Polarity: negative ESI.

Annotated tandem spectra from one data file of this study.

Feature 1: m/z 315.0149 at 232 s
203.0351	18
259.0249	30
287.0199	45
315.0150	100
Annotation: Ion formula C15H7O8-; adduct and structure open.
Fragment ions: 315.0150 C15H7O8- precursor | 259.0249 C13H7O6- (loss of C2O2)

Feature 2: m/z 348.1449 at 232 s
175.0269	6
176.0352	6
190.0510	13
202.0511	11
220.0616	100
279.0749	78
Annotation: Ion formula probably C18H22NO6-.
Ranked candidates for C18H23NO6 [M-H]-: Erinacerin J, COC(=O)CC=C(C)CCc1c(O)cc2c(c1O)CN(CCO)C2=O, p=0.42 | Erinacerin I, COC(=O)CCC(C)=CCc1c(O)cc2c(c1O)CN(CCO)C2=O, p=0.03 | something else, p=0.55
Fragment ions: 279.0749 C13H13NO6-• | 220.0616 C11H10NO4- (loss of C7H12O2) | 202.0511 C11H8NO3- (loss of C7H14O3) | 190.0510 C10H8NO3- (loss of C8H14O3) | 176.0352 C9H6NO3- (loss of C9H16O3)

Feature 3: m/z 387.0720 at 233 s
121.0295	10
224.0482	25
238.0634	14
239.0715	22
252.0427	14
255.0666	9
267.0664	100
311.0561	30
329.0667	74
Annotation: Likely formula C19H16O9 ([M-H]-, ion C19H15O9-).
Fragment ions: 329.0667 C17H13O7- (loss of C2H2O2) | 311.0561 C17H11O6- (loss of C2H4O3) | 267.0664 C16H11O4- (loss of C3H4O5) | 255.0666 C15H11O4- (loss of C4H4O5) | 252.0427 C15H8O4-• | 239.0715 C15H11O3- (loss of C4H4O6) | 238.0634 C15H10O3-• | 224.0482 C14H8O3-• | 121.0295 C7H5O2-

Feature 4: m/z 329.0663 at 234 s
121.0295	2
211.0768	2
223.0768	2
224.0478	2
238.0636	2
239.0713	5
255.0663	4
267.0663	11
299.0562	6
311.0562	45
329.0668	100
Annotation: Ion formula C17H13O7-; adduct and structure open.
Fragment ions: 329.0668 C17H13O7- precursor | 311.0562 C17H11O6- (loss of H2O) | 299.0562 C16H11O6- (loss of CH2O) | 267.0663 C16H11O4- (loss of CH2O3) | 255.0663 C15H11O4- (loss of C2H2O3) | 239.0713 C15H11O3- (loss of C2H2O4) | 211.0768 C14H11O2- (loss of C3H2O5) | 121.0295 C7H5O2-

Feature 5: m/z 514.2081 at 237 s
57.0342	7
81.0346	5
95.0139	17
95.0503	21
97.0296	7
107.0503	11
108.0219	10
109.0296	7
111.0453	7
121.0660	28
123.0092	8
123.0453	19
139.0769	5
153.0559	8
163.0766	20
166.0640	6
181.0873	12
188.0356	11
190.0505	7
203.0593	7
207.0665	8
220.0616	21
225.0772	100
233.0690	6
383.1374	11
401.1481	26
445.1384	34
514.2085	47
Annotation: Formula C27H33NO9 ([M-H]-), rings plus double bonds: 12. No structure assigned.
Fragment ions: 514.2085 C27H32NO9- precursor | 445.1384 C22H23NO9-• | 401.1481 C21H23NO7-• | 383.1374 C21H21NO6-• | 225.0772 C11H13O5- | 220.0616 C11H10NO4- | 207.0665 C11H11O4- | 190.0505 C10H8NO3- | 188.0356 C10H6NO3- | 181.0873 C10H13O3- | 163.0766 C10H11O2- | 153.0559 C8H9O3- | 139.0769 C8H11O2- | 123.0453 C7H7O2- | 121.0660 C8H9O- | 111.0453 C6H7O2- | 109.0296 C6H5O2- | 107.0503 C7H7O- | 97.0296 C5H5O2- | 95.0503 C6H7O- | 95.0139 C5H3O2- | 81.0346 C5H5O- | 57.0342 C3H5O-

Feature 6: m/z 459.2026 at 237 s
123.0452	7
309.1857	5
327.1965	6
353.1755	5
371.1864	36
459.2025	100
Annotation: Ion formula C25H31O8-; adduct and structure open.
Fragment ions: 459.2025 C25H31O8- precursor | 371.1864 C22H27O5- (loss of C3H4O3) | 353.1755 C22H25O4- (loss of C3H6O4) | 327.1965 C21H27O3- (loss of C4H4O5) | 309.1857 C21H25O2- (loss of C4H6O6) | 123.0452 C7H7O2-

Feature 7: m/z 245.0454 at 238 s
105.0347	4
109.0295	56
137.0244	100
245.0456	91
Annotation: Likely formula C13H10O5 ([M-H]-, ion C13H9O5-).
Fragment ions: 245.0456 C13H9O5- precursor | 137.0244 C7H5O3- (loss of C6H4O2) | 109.0295 C6H5O2- (loss of C7H4O3)

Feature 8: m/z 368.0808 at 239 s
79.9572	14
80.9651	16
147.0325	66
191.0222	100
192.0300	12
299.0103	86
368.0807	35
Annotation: Best formula C16H19NO7S as [M-H]-; not identified further.
Fragment ions: 368.0807 C16H18NO7S- precursor | 299.0103 C11H9NO7S-• | 192.0300 C9H6NO4- (loss of C7H12O3S) | 191.0222 C9H5NO4-• | 147.0325 C8H5NO2-• | 80.9651 HO3S-

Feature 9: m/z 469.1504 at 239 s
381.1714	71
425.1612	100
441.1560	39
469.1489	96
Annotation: Ion formula C25H25O9-; adduct and structure open.
Ranked candidates for C25H26O9 [M-H]-: Chrysogenolide A, CC1OC(=O)C23C4C5OC(=O)C4(C)CC4C6(CO6)C6=CC(=O)OC(C)(C)C6=CC(OC12O5)C43C, p=0.12 | something else, p=0.88
Fragment ions: 469.1489 C25H25O9- precursor | 441.1560 C24H25O8- (loss of CO) | 425.1612 C24H25O7- (loss of CO2) | 381.1714 C23H25O5- (loss of C2O4)

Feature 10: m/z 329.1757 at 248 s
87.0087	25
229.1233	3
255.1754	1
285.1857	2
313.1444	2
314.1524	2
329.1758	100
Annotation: Ion formula C20H25O4-; adduct and structure open.
Fragment ions: 329.1758 C20H25O4- precursor | 313.1444 C19H21O4- (loss of CH4) | 285.1857 C19H25O2- (loss of CO2) | 255.1754 C18H23O- (loss of C2H2O3) | 229.1233 C15H17O2- (loss of C5H8O2) | 87.0087 C3H3O3-

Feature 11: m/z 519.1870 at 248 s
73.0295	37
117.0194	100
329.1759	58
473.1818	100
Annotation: Ion formula C26H31O11-; adduct and structure open.
Fragment ions: 473.1818 C25H29O9- (loss of CH2O2) | 329.1759 C20H25O4- (loss of C6H6O7) | 117.0194 C4H5O4- | 73.0295 C3H5O2-

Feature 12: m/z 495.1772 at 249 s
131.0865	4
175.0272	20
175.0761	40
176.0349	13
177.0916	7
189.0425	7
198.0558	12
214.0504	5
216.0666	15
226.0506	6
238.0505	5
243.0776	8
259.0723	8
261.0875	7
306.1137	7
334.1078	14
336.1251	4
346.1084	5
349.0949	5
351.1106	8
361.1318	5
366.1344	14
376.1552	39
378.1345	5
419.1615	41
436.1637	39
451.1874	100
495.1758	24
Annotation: Likely formula C26H28N2O8 ([M-H]-, ion C26H27N2O8-).
Fragment ions: 495.1758 C26H27N2O8- precursor | 451.1874 C25H27N2O6- (loss of CO2) | 436.1637 C24H24N2O6-• | 419.1615 C24H23N2O5- (loss of C2H4O3) | 378.1345 C22H20NO5- (loss of C4H7NO3) | 376.1552 C23H22NO4- (loss of C3H5NO4) | 366.1344 C21H20NO5- (loss of C5H7NO3) | 346.1084 C21H16NO4- (loss of C5H11NO4) | 336.1251 C20H18NO4- (loss of C6H9NO4) | 334.1078 C20H16NO4- (loss of C6H11NO4) | 306.1137 C19H16NO3- (loss of C7H11NO5) | 261.0875 C13H13N2O4- | 259.0723 C13H11N2O4- | 243.0776 C13H11N2O3- | 238.0505 C14H8NO3- | 226.0506 C13H8NO3- | 216.0666 C12H10NO3- | 214.0504 C12H8NO3- | 198.0558 C12H8NO2- | 177.0916 C11H13O2- | 176.0349 C9H6NO3- | 175.0761 C11H11O2- | 175.0272 C9H5NO3-• | 131.0865 C10H11-

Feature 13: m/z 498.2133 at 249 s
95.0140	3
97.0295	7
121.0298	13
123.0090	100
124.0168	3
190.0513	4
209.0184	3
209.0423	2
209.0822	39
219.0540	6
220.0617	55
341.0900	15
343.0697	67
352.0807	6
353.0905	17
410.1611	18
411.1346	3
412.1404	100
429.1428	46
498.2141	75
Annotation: Ion formula probably C27H32NO8-.
Ranked candidates for C27H33NO8 [M-H]-: COC(=O)C1C(=O)C2=C(CC1C)NC(C)=C(C(=O)OC1CCCC1)C2c1cc(OC)c(O)c(OC)c1, p=0.16 | something else, p=0.84
Fragment ions: 498.2141 C27H32NO8- precursor | 429.1428 C22H23NO8-• | 412.1404 C22H22NO7- (loss of C5H10O) | 410.1611 C23H24NO6- (loss of C4H8O2) | 353.0905 C19H15NO6-• | 343.0697 C17H13NO7-• | 341.0900 C18H15NO6-• | 220.0617 C11H10NO4- | 209.0822 C11H13O4- | 121.0298 C7H5O2- | 97.0295 C5H5O2-

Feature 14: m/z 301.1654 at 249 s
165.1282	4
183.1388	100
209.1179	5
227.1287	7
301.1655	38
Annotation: Likely formula C15H26O6 ([M-H]-, ion C15H25O6-).
Fragment ions: 301.1655 C15H25O6- precursor | 227.1287 C12H19O4- (loss of C3H6O2) | 209.1179 C12H17O3- (loss of C3H8O3) | 183.1388 C11H19O2- (loss of C4H6O4)

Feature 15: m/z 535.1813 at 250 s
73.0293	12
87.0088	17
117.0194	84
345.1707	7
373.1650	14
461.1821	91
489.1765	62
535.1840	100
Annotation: Ion formula C26H31O12-; adduct and structure open.
Fragment ions: 535.1840 C26H31O12- precursor | 489.1765 C25H29O10- (loss of CH2O2) | 461.1821 C24H29O9- (loss of C2H2O3) | 373.1650 C21H25O6- (loss of C5H6O6) | 345.1707 C20H25O5- (loss of C6H6O7) | 117.0194 C4H5O4- | 87.0088 C3H3O3- | 73.0293 C3H5O2-

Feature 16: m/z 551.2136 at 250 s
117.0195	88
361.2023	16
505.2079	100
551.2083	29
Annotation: Ion formula C27H35O12-; adduct and structure open.
Fragment ions: 551.2083 C27H35O12- precursor | 505.2079 C26H33O10- (loss of CH2O2) | 361.2023 C21H29O5- (loss of C6H6O7) | 117.0195 C4H5O4-

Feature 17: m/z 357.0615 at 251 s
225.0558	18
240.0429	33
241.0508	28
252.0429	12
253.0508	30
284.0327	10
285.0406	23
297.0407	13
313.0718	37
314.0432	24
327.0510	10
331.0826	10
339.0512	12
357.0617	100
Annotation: Ion formula C18H13O8-; adduct and structure open.
Fragment ions: 357.0617 C18H13O8- precursor | 339.0512 C18H11O7- (loss of H2O) | 327.0510 C17H11O7- (loss of CH2O) | 314.0432 C16H10O7-• | 313.0718 C17H13O6- (loss of CO2) | 297.0407 C16H9O6- (loss of C2H4O2) | 285.0406 C15H9O6- (loss of C3H4O2) | 284.0327 C15H8O6-• | 253.0508 C15H9O4- (loss of C3H4O4) | 252.0429 C15H8O4-• | 241.0508 C14H9O4- (loss of C4H4O4) | 240.0429 C14H8O4-• | 225.0558 C14H9O3- (loss of C4H4O5)

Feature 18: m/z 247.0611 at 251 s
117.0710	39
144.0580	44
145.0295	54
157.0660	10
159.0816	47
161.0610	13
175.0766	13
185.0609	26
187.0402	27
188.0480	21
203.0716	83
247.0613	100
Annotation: Ion formula C13H11O5-; adduct and structure open.
Fragment ions: 247.0613 C13H11O5- precursor | 203.0716 C12H11O3- (loss of CO2) | 188.0480 C11H8O3-• | 187.0402 C11H7O3- (loss of C2H4O2) | 185.0609 C12H9O2- (loss of CH2O3) | 175.0766 C11H11O2- (loss of C2O3) | 161.0610 C10H9O2- (loss of C3H2O3) | 159.0816 C11H11O- (loss of C2O4) | 157.0660 C11H9O- (loss of C2H2O4) | 145.0295 C9H5O2- (loss of C4H6O3) | 144.0580 C10H8O-• | 117.0710 C9H9- (loss of C4H2O5)

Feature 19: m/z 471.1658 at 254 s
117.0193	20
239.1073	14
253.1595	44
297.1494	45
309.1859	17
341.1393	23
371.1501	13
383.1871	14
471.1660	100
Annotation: Likely formula C25H28O9 ([M-H]-, ion C25H27O9-).
Fragment ions: 471.1660 C25H27O9- precursor | 383.1871 C23H27O5- (loss of C2O4) | 371.1501 C21H23O6- (loss of C4H4O3) | 341.1393 C20H21O5- (loss of C5H6O4) | 309.1859 C21H25O2- (loss of C4H2O7) | 297.1494 C19H21O3- (loss of C6H6O6) | 253.1595 C18H21O- | 239.1073 C16H15O2- | 117.0193 C4H5O4-

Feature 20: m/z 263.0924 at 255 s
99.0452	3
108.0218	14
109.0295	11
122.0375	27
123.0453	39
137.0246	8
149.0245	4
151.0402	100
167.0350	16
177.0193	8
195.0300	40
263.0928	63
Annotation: Likely formula C14H16O5 ([M-H]-, ion C14H15O5-).
Fragment ions: 263.0928 C14H15O5- precursor | 195.0300 C9H7O5- (loss of C5H8) | 177.0193 C9H5O4- (loss of C5H10O) | 167.0350 C8H7O4- (loss of C6H8O) | 151.0402 C8H7O3- (loss of C6H8O2) | 149.0245 C8H5O3- (loss of C6H10O2) | 137.0246 C7H5O3- (loss of C7H10O2) | 123.0453 C7H7O2- (loss of C7H8O3) | 122.0375 C7H6O2-• | 109.0295 C6H5O2- (loss of C8H10O3) | 108.0218 C6H4O2-•

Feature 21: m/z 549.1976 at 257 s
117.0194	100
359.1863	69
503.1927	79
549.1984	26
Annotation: Ion formula C27H33O12-; adduct and structure open.
Fragment ions: 549.1984 C27H33O12- precursor | 503.1927 C26H31O10- (loss of CH2O2) | 359.1863 C21H27O5- (loss of C6H6O7) | 117.0194 C4H5O4-

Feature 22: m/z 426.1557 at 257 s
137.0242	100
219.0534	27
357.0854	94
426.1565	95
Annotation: Likely formula C23H25NO7 ([M-H]-, ion C23H24NO7-).
Fragment ions: 426.1565 C23H24NO7- precursor | 357.0854 C18H15NO7-• | 219.0534 C11H9NO4-• | 137.0242 C7H5O3-
